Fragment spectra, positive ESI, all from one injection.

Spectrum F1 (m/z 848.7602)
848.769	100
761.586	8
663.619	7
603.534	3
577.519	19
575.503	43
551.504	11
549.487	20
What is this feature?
Not annotated. tR 16.2 min.

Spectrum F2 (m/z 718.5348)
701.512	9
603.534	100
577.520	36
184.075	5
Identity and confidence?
Formula only (level 4): ion C39H77NO8P+; adduct uncertain. tR 16.4 min.
Fragment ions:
- 184.075 = C5H15NO4P+
- 577.520 = C37H69O4+ loss of C2H8NO4P
- 701.512 = C39H74O8P+ loss of NH3

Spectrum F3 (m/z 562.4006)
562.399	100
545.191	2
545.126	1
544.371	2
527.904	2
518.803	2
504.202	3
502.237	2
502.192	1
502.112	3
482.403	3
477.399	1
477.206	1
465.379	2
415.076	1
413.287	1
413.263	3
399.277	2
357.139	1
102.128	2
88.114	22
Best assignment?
Not annotated. tR 17.2 min.

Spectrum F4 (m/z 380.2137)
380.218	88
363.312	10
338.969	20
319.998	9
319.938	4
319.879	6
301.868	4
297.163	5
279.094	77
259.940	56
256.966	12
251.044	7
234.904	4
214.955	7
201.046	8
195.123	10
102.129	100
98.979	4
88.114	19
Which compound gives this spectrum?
Unknown. tR 17.7 min.

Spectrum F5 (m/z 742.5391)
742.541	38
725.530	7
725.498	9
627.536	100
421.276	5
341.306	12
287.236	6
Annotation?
Composition C41H77NO8P+; not identified further. Likely class: Glycerophospholipids. Confidence 0.95. tR 17.9 min.
Fragment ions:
- 287.236 = C20H31O+
- 341.306 = C21H41O3+
- 742.541 = C41H77NO8P+ precursor

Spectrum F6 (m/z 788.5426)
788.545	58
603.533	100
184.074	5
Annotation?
[M+H]+ of PS 36:2, C42H78NO10P (rule-based lipid annotation). Sum composition; the individual chains are not resolved. tR 18.1 min.
Fragment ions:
- 603.533 = C39H71O4+ loss of C3H8NO6P
- 788.545 = C42H79NO10P+ precursor

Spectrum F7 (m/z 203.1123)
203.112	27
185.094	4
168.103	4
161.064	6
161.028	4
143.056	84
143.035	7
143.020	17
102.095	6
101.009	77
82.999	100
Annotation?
Not annotated. tR 18.3 min.

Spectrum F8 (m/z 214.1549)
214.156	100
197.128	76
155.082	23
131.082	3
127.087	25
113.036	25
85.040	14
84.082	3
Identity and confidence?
Ion formula probably C10H20N3O2+. Confidence 0.74. tR 18.3 min.
Fragment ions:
- 84.082 = C5H10N+ loss of C5H10N2O2
- 85.040 = C3H5N2O+ loss of C7H15NO
- 113.036 = C4H5N2O2+ loss of C6H15N
- 127.087 = C6H11N2O+ loss of C4H9NO
- 131.082 = C5H11N2O2+ loss of C5H9N
- 155.082 = C7H11N2O2+ loss of C3H9N
- 197.128 = C10H17N2O2+ loss of NH3
- 214.156 = C10H20N3O2+ precursor

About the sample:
Organism: Mus musculus
Study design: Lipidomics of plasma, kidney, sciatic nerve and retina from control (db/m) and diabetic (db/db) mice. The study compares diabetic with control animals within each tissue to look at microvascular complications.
Material: sciatic nerve
Genotype: db/m
Enos background: +/+
Health: control
Study: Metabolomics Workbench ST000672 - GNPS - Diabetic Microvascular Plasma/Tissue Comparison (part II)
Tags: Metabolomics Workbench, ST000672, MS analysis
